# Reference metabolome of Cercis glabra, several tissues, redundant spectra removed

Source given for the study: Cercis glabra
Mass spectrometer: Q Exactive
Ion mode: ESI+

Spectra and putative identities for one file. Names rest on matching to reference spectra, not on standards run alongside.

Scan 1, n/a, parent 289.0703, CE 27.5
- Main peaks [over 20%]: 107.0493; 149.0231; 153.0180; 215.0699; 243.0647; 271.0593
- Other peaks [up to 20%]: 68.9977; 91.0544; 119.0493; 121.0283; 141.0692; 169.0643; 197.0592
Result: Level 2: Dihydrokaempferol | C15H12O6 | [M+H]+ | O=C1c2c(O)cc(O)cc2OC(c2ccc(O)cc2)C1O Alternative with the same formula: Maesopsin (O=C1c2c(O)cc(O)cc2OC1(O)Cc1ccc(O)cc1). Belongs to Phenylpropanoids and polyketides > Flavonoids.
Assigned peaks: 107.0493 = C7H7O+ | 119.0493 = C8H7O+ | 121.0283 = C7H5O2+ | 149.0231 = C8H5O3+ | 153.0180 = C7H5O4+ | 169.0643 = C12H9O+ | 197.0592 = C13H9O2+ | 215.0699 = C13H11O3+ | 243.0647 = C14H11O4+ | 271.0593 = C15H11O5+

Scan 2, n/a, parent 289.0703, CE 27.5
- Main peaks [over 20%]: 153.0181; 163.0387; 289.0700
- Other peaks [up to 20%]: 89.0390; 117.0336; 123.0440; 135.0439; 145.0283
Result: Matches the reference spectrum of Eriodictyol. Formula C15H12O6, ion [M+H]+, structure O=C1CC(c2ccc(O)c(O)c2)Oc2cc(O)cc(O)c21. Alternative with the same formula: O=C1c2cc(O)cc(O)c2OCC1c1ccc(O)c(O)c1. Class: Flavonoids.
Assigned peaks: 89.0390 = C7H5+ | 117.0336 = C8H5O+ | 123.0440 = C7H7O2+ | 135.0439 = C8H7O2+ | 145.0283 = C9H5O2+ | 153.0181 = C7H5O4+ | 163.0387 = C9H7O3+ | 289.0700 = C15H13O6+ (precursor)

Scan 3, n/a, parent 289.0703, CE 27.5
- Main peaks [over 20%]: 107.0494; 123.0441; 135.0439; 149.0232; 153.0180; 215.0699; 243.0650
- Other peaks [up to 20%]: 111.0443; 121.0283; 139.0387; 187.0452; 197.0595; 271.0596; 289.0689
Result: Ion C15H13O6+, likely [M+H]+ of C15H12O6; structure open. (p = 0.95).
Candidates for C15H12O6 [M+H]+, with the chance of each: Dihydrokaempferol, O=C1c2c(O)cc(O)cc2OC(c2ccc(O)cc2)C1O: 0.22 | 2-hydroxy-2,3-dihydrogenistein, O=C1c2c(O)cc(O)cc2OC(O)C1c1ccc(O)cc1: 0.04 | none of these: 0.74
Assigned peaks: 107.0494 = C7H7O+ | 111.0443 = C6H7O2+ | 121.0283 = C7H5O2+ | 123.0441 = C7H7O2+ | 135.0439 = C8H7O2+ | 139.0387 = C7H7O3+ | 149.0232 = C8H5O3+ | 153.0180 = C7H5O4+ | 197.0595 = C13H9O2+ | 215.0699 = C13H11O3+ | 243.0650 = C14H11O4+ | 271.0596 = C15H11O5+ | 289.0689 = C15H13O6+ (precursor)

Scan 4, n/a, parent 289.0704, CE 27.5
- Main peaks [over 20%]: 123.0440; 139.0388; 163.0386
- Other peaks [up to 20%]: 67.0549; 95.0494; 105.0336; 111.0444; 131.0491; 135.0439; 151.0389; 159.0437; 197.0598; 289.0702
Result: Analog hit: 3`,4,4`,5,7-Pentahydroxyflavan | Oc1cc(O)c2c(c1)OC(c1ccc(O)c(O)c1)CC2O | [M+H]+ | delta -2.0157 | -H2. That gives C15H12O6 ([M+H]+). Suggests two fewer hydrogens (one more ring or double bond). The link is tentative.
Assigned peaks: 67.0549 = C5H7+ | 95.0494 = C6H7O+ | 105.0336 = C7H5O+ | 111.0444 = C6H7O2+ | 123.0440 = C7H7O2+ | 131.0491 = C9H7O+ | 135.0439 = C8H7O2+ | 139.0388 = C7H7O3+ | 159.0437 = C10H7O2+ | 163.0386 = C9H7O3+ | 289.0702 = C15H13O6+ (precursor)

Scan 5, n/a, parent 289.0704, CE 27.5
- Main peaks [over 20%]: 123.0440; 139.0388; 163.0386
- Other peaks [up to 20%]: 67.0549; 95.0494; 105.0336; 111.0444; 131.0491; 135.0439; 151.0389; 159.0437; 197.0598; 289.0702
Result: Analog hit: 3`,4,4`,5,7-Pentahydroxyflavan | Oc1cc(O)c2c(c1)OC(c1ccc(O)c(O)c1)CC2O | [M+H]+ | delta -2.0157 | -H2. That gives C15H12O6 ([M+H]+). Most simply two fewer hydrogens (one more ring or double bond), position undetermined. The link is tentative.
Assigned peaks: 67.0549 = C5H7+ | 95.0494 = C6H7O+ | 105.0336 = C7H5O+ | 111.0444 = C6H7O2+ | 123.0440 = C7H7O2+ | 131.0491 = C9H7O+ | 135.0439 = C8H7O2+ | 139.0388 = C7H7O3+ | 159.0437 = C10H7O2+ | 163.0386 = C9H7O3+ | 289.0702 = C15H13O6+ (precursor)

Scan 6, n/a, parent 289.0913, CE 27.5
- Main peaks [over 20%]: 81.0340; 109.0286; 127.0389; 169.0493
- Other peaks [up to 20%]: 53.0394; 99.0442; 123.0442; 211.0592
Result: Ion formula C12H17O8+; adduct and structure open. (p = 1.00).
Assigned peaks: 53.0394 = C4H5+ | 81.0340 = C5H5O+ | 99.0442 = C5H7O2+ | 109.0286 = C6H5O2+ | 123.0442 = C7H7O2+ | 127.0389 = C6H7O3+ | 169.0493 = C8H9O4+

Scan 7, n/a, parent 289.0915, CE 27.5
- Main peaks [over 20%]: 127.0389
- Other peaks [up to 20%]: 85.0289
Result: Ion formula C12H17O8+; adduct and structure open. (p = 1.00).
Assigned peaks: 85.0289 = C4H5O2+ | 127.0389 = C6H7O3+

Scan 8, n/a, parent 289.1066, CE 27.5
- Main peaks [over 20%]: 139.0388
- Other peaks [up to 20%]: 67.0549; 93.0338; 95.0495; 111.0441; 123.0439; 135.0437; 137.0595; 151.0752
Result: Ion C16H17O5+, likely [M+H]+ of C16H16O5; structure open. (p = 0.77).
Assigned peaks: 67.0549 = C5H7+ | 93.0338 = C6H5O+ | 95.0495 = C6H7O+ | 111.0441 = C6H7O2+ | 123.0439 = C7H7O2+ | 135.0437 = C8H7O2+ | 137.0595 = C8H9O2+ | 139.0388 = C7H7O3+ | 151.0752 = C9H11O2+

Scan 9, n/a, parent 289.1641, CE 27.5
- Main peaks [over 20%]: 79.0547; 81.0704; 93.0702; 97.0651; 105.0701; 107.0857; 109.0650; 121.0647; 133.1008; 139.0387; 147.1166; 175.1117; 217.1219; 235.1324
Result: Ion C14H25O6+, likely [M+H]+ of C14H24O6; structure open. (p = 0.94).
Candidates for C14H24O6 [M+H]+, with the chance of each: 3,10-dihydroxy-4,9-dimethyldodec-6-enedioic acid, CC(CC=CCC(C)C(O)CC(=O)O)C(O)CC(=O)O: 0.30 | none of these: 0.70
Assigned peaks: 79.0547 = C6H7+ | 81.0704 = C6H9+ | 93.0702 = C7H9+ | 97.0651 = C6H9O+ | 105.0701 = C8H9+ | 107.0857 = C8H11+ | 109.0650 = C7H9O+ | 121.0647 = C8H9O+ | 133.1008 = C10H13+ | 139.0387 = C7H7O3+ | 147.1166 = C11H15+ | 175.1117 = C12H15O+ | 217.1219 = C14H17O2+ | 235.1324 = C14H19O3+

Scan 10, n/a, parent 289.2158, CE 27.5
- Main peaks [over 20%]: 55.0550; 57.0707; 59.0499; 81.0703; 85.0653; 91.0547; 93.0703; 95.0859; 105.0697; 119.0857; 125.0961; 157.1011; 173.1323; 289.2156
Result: Ion formula C19H29O2+; adduct and structure open. (p = 1.00).
Assigned peaks: 55.0550 = C4H7+ | 57.0707 = C4H9+ | 59.0499 = C3H7O+ | 81.0703 = C6H9+ | 85.0653 = C5H9O+ | 91.0547 = C7H7+ | 93.0703 = C7H9+ | 95.0859 = C7H11+ | 105.0697 = C8H9+ | 119.0857 = C9H11+ | 125.0961 = C8H13O+ | 157.1011 = C12H13+ | 173.1323 = C13H17+ | 289.2156 = C19H29O2+ (precursor)

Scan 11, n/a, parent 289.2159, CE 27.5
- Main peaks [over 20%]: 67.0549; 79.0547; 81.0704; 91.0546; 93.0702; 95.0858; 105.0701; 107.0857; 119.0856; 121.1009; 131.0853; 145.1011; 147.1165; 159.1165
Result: Ion formula C19H29O2+; adduct and structure open. (p = 1.00).
Assigned peaks: 67.0549 = C5H7+ | 79.0547 = C6H7+ | 81.0704 = C6H9+ | 91.0546 = C7H7+ | 93.0702 = C7H9+ | 95.0858 = C7H11+ | 105.0701 = C8H9+ | 107.0857 = C8H11+ | 119.0856 = C9H11+ | 121.1009 = C9H13+ | 131.0853 = C10H11+ | 145.1011 = C11H13+ | 147.1165 = C11H15+ | 159.1165 = C12H15+

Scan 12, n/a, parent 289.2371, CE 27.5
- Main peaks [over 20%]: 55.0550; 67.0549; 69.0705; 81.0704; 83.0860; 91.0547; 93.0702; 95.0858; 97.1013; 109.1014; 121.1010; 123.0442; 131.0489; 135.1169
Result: Ion C16H33O4+, likely [M+H]+ of C16H32O4; structure open. (p = 0.92).
Candidates for C16H32O4 [M+H]+, with the chance of each: 10,16-dihydroxyhexadecanoic acid, O=C(O)CCCCCCCCC(O)CCCCCCO: 0.07 | 6,16-dihydroxyhexadecanoic acid, O=C(O)CCCCC(O)CCCCCCCCCCO: 0.04 | none of these: 0.89
Assigned peaks: 55.0550 = C4H7+ | 67.0549 = C5H7+ | 69.0705 = C5H9+ | 81.0704 = C6H9+ | 83.0860 = C6H11+ | 91.0547 = C7H7+ | 93.0702 = C7H9+ | 95.0858 = C7H11+ | 97.1013 = C7H13+ | 109.1014 = C8H13+ | 121.1010 = C9H13+ | 135.1169 = C10H15+

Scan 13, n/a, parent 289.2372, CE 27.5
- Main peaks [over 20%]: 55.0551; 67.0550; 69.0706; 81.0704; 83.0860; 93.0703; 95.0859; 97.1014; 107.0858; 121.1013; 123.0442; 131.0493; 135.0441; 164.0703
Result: Ion C16H33O4+, likely [M+H]+ of C16H32O4; structure open. (p = 0.92).
Candidates for C16H32O4 [M+H]+, with the chance of each: 10,16-dihydroxyhexadecanoic acid, O=C(O)CCCCCCCCC(O)CCCCCCO: 0.07 | 6,16-dihydroxyhexadecanoic acid, O=C(O)CCCCC(O)CCCCCCCCCCO: 0.04 | none of these: 0.89
Assigned peaks: 55.0551 = C4H7+ | 67.0550 = C5H7+ | 69.0706 = C5H9+ | 81.0704 = C6H9+ | 83.0860 = C6H11+ | 93.0703 = C7H9+ | 95.0859 = C7H11+ | 97.1014 = C7H13+ | 107.0858 = C8H11+ | 121.1013 = C9H13+

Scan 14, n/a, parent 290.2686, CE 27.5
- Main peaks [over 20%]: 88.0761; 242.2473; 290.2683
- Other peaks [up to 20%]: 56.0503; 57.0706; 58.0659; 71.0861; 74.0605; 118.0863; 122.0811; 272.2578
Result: Ion formula C16H36NO3+; adduct and structure open. Class: Organonitrogen compounds. (p = 0.99).
Assigned peaks: 56.0503 = C3H6N+ | 57.0706 = C4H9+ | 58.0659 = C3H8N+ | 71.0861 = C5H11+ | 74.0605 = C3H8NO+ | 88.0761 = C4H10NO+ | 118.0863 = C5H12NO2+ | 122.0811 = C4H12NO3+ | 242.2473 = C15H32NO+ | 272.2578 = C16H34NO2+ | 290.2683 = C16H36NO3+ (precursor)

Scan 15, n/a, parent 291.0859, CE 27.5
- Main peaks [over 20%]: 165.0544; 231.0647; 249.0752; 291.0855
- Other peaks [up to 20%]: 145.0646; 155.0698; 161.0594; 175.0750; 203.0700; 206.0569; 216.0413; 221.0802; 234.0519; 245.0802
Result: Ion C15H15O6+, likely [M+H]+ of C15H14O6; structure open. (p = 0.86).
Candidates for C15H14O6 [M+H]+, with the chance of each: COc1cc(OC)c2c(c1)C(=O)C(=O)C(CC(C)=O)=C2O: 0.21 | COc1ccc(OC)c2c1C(=O)C(=O)C(CC(C)=O)=C2O: 0.03 | none of these: 0.76
Assigned peaks: 145.0646 = C10H9O+ | 155.0698 = C8H11O3+ | 161.0594 = C10H9O2+ | 165.0544 = C9H9O3+ | 175.0750 = C11H11O2+ | 203.0700 = C12H11O3+ | 206.0569 = C11H10O4+• | 221.0802 = C12H13O4+ | 231.0647 = C13H11O4+ | 245.0802 = C14H13O4+ | 249.0752 = C13H13O5+ | 291.0855 = C15H15O6+ (precursor)

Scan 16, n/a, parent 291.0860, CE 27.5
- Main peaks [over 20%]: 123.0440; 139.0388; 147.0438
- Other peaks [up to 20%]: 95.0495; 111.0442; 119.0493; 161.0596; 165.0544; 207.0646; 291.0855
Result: C15H14O6, seen as [M+H]+. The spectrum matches epicatechin, Oc1cc(O)c2c(c1)OC(c1ccc(O)c(O)c1)C(O)C2 (MSI level 2). Ambiguous: 3`,4,4`,5,7-Pentahydroxyflavan (Oc1cc(O)c2c(c1)OC(c1ccc(O)c(O)c1)CC2O) fits too. (Flavonoids).
Assigned peaks: 95.0495 = C6H7O+ | 111.0442 = C6H7O2+ | 119.0493 = C8H7O+ | 123.0440 = C7H7O2+ | 139.0388 = C7H7O3+ | 147.0438 = C9H7O2+ | 161.0596 = C10H9O2+ | 165.0544 = C9H9O3+ | 207.0646 = C11H11O4+ | 291.0855 = C15H15O6+ (precursor)

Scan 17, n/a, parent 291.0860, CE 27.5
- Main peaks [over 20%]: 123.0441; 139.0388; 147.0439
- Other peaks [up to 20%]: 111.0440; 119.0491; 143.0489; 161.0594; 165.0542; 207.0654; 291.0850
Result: epicatechin, C15H14O6, [M+H]+, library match (level 2). SMILES Oc1cc(O)c2c(c1)OC(c1ccc(O)c(O)c1)C(O)C2 Could also be 3`,4,4`,5,7-Pentahydroxyflavan (Oc1cc(O)c2c(c1)OC(c1ccc(O)c(O)c1)CC2O). Compound class: Phenylpropanoids and polyketides / Flavonoids.
Assigned peaks: 111.0440 = C6H7O2+ | 119.0491 = C8H7O+ | 123.0441 = C7H7O2+ | 139.0388 = C7H7O3+ | 143.0489 = C10H7O+ | 147.0439 = C9H7O2+ | 161.0594 = C10H9O2+ | 165.0542 = C9H9O3+ | 207.0654 = C11H11O4+ | 291.0850 = C15H15O6+ (precursor)

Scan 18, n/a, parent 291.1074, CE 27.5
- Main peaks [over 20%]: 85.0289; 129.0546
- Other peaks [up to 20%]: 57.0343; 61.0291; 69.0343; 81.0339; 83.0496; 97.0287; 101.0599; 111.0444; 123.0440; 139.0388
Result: Level 3: related to the [M+H]+ ion of 2-methyl-3-[(2S,3R,4S,5S,6R)-3,4,5-trihydroxy-6-(hydroxymethyl)oxan-2-yl]oxypyran-4-one, Cc1occc(=O)c1OC1OC(CO)C(O)C(O)C1O, with +H2 (+2.0157 Da). Ion C12H19O8+, neutral C12H18O8. Treat the relationship as a lead only.
Assigned peaks: 57.0343 = C3H5O+ | 61.0291 = C2H5O2+ | 69.0343 = C4H5O+ | 81.0339 = C5H5O+ | 83.0496 = C5H7O+ | 85.0289 = C4H5O2+ | 97.0287 = C5H5O2+ | 111.0444 = C6H7O2+ | 129.0546 = C6H9O3+

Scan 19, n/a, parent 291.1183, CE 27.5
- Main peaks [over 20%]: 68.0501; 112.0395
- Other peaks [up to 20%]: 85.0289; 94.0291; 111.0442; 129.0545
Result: Tentative composition C11H19N2O7+. (p = 0.87).
Candidates for C11H15NO7 [M+NH4]+, with the chance of each: O=c1ccccn1OC1OC(CO)C(O)C(O)C1O: 0.11 | O=C(OC1OC(CO)C(O)C(O)C1O)c1ccc[nH]1: 0.04 | OCC1OC(ON=Cc2ccoc2)C(O)C(O)C1O: 0.03 | none of these: 0.82
Assigned peaks: 68.0501 = C4H6N+ | 85.0289 = C4H5O2+ | 94.0291 = C5H4NO+ | 111.0442 = C6H7O2+ | 112.0395 = C5H6NO2+ | 129.0545 = C6H9O3+

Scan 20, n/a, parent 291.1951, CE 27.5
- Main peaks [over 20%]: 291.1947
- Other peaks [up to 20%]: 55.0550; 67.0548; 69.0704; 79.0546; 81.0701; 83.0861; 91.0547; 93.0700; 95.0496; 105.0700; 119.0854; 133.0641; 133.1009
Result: Ion formula C18H27O3+; adduct and structure open. (p = 1.00).
Assigned peaks: 55.0550 = C4H7+ | 67.0548 = C5H7+ | 69.0704 = C5H9+ | 79.0546 = C6H7+ | 81.0701 = C6H9+ | 83.0861 = C6H11+ | 91.0547 = C7H7+ | 93.0700 = C7H9+ | 95.0496 = C6H7O+ | 105.0700 = C8H9+ | 119.0854 = C9H11+ | 133.0641 = C9H9O+ | 133.1009 = C10H13+ | 291.1947 = C18H27O3+ (precursor)

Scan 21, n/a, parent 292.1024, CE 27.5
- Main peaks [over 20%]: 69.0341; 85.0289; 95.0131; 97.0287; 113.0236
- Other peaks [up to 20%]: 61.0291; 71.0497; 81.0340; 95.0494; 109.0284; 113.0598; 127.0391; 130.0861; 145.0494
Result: Ion formula C11H18NO8+; adduct and structure open. Class: Organooxygen compounds. (p = 1.00).
Assigned peaks: 61.0291 = C2H5O2+ | 69.0341 = C4H5O+ | 71.0497 = C4H7O+ | 81.0340 = C5H5O+ | 85.0289 = C4H5O2+ | 95.0131 = C5H3O2+ | 95.0494 = C6H7O+ | 97.0287 = C5H5O2+ | 109.0284 = C6H5O2+ | 113.0236 = C5H5O3+ | 113.0598 = C6H9O2+ | 127.0391 = C6H7O3+ | 145.0494 = C6H9O4+

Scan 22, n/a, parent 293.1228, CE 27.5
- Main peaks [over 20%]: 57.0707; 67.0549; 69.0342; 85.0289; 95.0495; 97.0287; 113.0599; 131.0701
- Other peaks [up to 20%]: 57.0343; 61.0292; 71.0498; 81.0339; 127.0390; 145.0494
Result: Ion C12H21O8+, likely [M+H]+ of C12H20O8; structure open. (p = 0.98).
Candidates for C12H20O8 [M+H]+, with the chance of each: CC1(C)COC(=O)C1OC1OC(CO)C(O)C(O)C1O: 0.20 | none of these: 0.80
Assigned peaks: 57.0343 = C3H5O+ | 57.0707 = C4H9+ | 61.0292 = C2H5O2+ | 67.0549 = C5H7+ | 69.0342 = C4H5O+ | 71.0498 = C4H7O+ | 81.0339 = C5H5O+ | 85.0289 = C4H5O2+ | 95.0495 = C6H7O+ | 97.0287 = C5H5O2+ | 113.0599 = C6H9O2+ | 127.0390 = C6H7O3+ | 131.0701 = C6H11O3+ | 145.0494 = C6H9O4+

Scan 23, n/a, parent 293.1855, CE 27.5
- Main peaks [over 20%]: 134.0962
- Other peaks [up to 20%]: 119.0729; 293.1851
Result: Ion C16H25N2O3+, likely [M+H]+ of C16H24N2O3; structure open. Class: Carboxylic acids and derivatives. (p = 0.99).
Assigned peaks: 134.0962 = C9H12N+ | 293.1851 = C16H25N2O3+ (precursor)

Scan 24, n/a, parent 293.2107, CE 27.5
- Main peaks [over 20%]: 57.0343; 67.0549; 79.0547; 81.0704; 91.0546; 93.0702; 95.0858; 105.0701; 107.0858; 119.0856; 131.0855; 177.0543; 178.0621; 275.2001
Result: Ion formula C18H29O3+; adduct and structure open. (p = 1.00).
Assigned peaks: 57.0343 = C3H5O+ | 67.0549 = C5H7+ | 79.0547 = C6H7+ | 81.0704 = C6H9+ | 91.0546 = C7H7+ | 93.0702 = C7H9+ | 95.0858 = C7H11+ | 105.0701 = C8H9+ | 107.0858 = C8H11+ | 119.0856 = C9H11+ | 131.0855 = C10H11+ | 275.2001 = C18H27O2+

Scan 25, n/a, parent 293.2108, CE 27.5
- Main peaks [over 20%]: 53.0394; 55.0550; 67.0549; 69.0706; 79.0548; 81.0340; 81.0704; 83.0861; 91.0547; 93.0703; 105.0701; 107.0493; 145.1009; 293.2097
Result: Ion formula C18H29O3+; adduct and structure open. (p = 1.00).
Assigned peaks: 53.0394 = C4H5+ | 55.0550 = C4H7+ | 67.0549 = C5H7+ | 69.0706 = C5H9+ | 79.0548 = C6H7+ | 81.0340 = C5H5O+ | 81.0704 = C6H9+ | 83.0861 = C6H11+ | 91.0547 = C7H7+ | 93.0703 = C7H9+ | 105.0701 = C8H9+ | 107.0493 = C7H7O+ | 145.1009 = C11H13+ | 293.2097 = C18H29O3+ (precursor)

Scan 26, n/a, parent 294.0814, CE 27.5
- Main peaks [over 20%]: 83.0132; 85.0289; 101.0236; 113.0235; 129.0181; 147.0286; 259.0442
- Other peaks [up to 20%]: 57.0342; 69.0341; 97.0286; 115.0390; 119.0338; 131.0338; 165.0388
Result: Ion C10H16NO9+, likely [M+NH4]+ of C10H12O9; structure open. (p = 0.99).
Assigned peaks: 57.0342 = C3H5O+ | 69.0341 = C4H5O+ | 83.0132 = C4H3O2+ | 85.0289 = C4H5O2+ | 97.0286 = C5H5O2+ | 101.0236 = C4H5O3+ | 113.0235 = C5H5O3+ | 115.0390 = C5H7O3+ | 119.0338 = C4H7O4+ | 129.0181 = C5H5O4+ | 131.0338 = C5H7O4+ | 147.0286 = C5H7O5+ | 165.0388 = C5H9O6+ | 259.0442 = C10H11O8+

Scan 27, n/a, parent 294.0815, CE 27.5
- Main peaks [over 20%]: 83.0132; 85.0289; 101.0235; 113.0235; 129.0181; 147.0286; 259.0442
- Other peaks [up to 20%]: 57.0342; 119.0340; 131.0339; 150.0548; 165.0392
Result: Ion formula C10H16NO9+; adduct and structure open. (p = 0.99).
Assigned peaks: 57.0342 = C3H5O+ | 83.0132 = C4H3O2+ | 85.0289 = C4H5O2+ | 101.0235 = C4H5O3+ | 113.0235 = C5H5O3+ | 119.0340 = C4H7O4+ | 129.0181 = C5H5O4+ | 131.0339 = C5H7O4+ | 147.0286 = C5H7O5+ | 150.0548 = C8H8NO2+ | 165.0392 = C5H9O6+ | 259.0442 = C10H11O8+

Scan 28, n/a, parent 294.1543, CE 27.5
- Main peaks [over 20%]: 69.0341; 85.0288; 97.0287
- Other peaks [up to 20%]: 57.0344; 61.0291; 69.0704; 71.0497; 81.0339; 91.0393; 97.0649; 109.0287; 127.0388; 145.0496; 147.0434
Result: Ion C12H24NO7+, likely [M+NH4]+ of C12H20O7; structure open. (p = 0.98).
Assigned peaks: 57.0344 = C3H5O+ | 61.0291 = C2H5O2+ | 69.0341 = C4H5O+ | 69.0704 = C5H9+ | 71.0497 = C4H7O+ | 81.0339 = C5H5O+ | 85.0288 = C4H5O2+ | 91.0393 = C3H7O3+ | 97.0287 = C5H5O2+ | 97.0649 = C6H9O+ | 109.0287 = C6H5O2+ | 127.0388 = C6H7O3+ | 145.0496 = C6H9O4+ | 147.0434 = C9H7O2+

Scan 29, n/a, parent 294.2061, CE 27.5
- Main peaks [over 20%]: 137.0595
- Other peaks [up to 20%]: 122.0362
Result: Ion formula C17H28NO3+; adduct and structure open. Class: Phenols. (p = 1.00).
Assigned peaks: 137.0595 = C8H9O2+

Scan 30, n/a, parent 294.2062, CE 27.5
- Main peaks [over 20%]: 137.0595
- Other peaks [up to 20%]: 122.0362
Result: Ion formula C17H28NO3+; adduct and structure open. Class: Phenols. (p = 1.00).
Assigned peaks: 137.0595 = C8H9O2+

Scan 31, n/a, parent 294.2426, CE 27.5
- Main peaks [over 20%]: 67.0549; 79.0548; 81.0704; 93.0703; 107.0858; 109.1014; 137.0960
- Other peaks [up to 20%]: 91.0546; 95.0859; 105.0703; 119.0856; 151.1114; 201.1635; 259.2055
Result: Ion formula C18H32NO2+; adduct and structure open. (p = 1.00).
Assigned peaks: 67.0549 = C5H7+ | 79.0548 = C6H7+ | 81.0704 = C6H9+ | 91.0546 = C7H7+ | 93.0703 = C7H9+ | 95.0859 = C7H11+ | 105.0703 = C8H9+ | 107.0858 = C8H11+ | 109.1014 = C8H13+ | 119.0856 = C9H11+ | 137.0960 = C9H13O+ | 151.1114 = C10H15O+ | 201.1635 = C15H21+ | 259.2055 = C18H27O+

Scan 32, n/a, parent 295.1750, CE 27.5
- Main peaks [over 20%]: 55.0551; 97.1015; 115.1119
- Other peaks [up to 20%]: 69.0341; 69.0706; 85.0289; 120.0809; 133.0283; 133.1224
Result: Ion C13H27O7+, likely [M+H]+ of C13H26O7; structure open. Class: Fatty Acyls. (p = 0.93).
Assigned peaks: 55.0551 = C4H7+ | 69.0341 = C4H5O+ | 69.0706 = C5H9+ | 85.0289 = C4H5O2+ | 97.1015 = C7H13+ | 115.1119 = C7H15O+ | 133.0283 = C8H5O2+ | 133.1224 = C7H17O2+

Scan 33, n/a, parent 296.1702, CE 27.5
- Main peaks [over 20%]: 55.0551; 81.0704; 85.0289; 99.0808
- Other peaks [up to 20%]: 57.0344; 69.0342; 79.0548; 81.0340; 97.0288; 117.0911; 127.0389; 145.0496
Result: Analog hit: 2-(hydroxymethyl)-6-(6-hydroxy-6-methyl-3-propan-2-ylcyclohex-3-en-1-yl)oxyoxane-3,4,5-triol | CC(C)C1=CCC(C)(O)C(OC2OC(CO)C(O)C(O)C2O)C1 | [M+NH4]+ | delta -54.0470 | -C4H6. So [M+NH4]+ of C12H22O7. The link is tentative.
Assigned peaks: 55.0551 = C4H7+ | 69.0342 = C4H5O+ | 79.0548 = C6H7+ | 81.0704 = C6H9+ | 85.0289 = C4H5O2+ | 97.0288 = C5H5O2+ | 99.0808 = C6H11O+ | 117.0911 = C6H13O2+ | 127.0389 = C6H7O3+ | 145.0496 = C6H9O4+
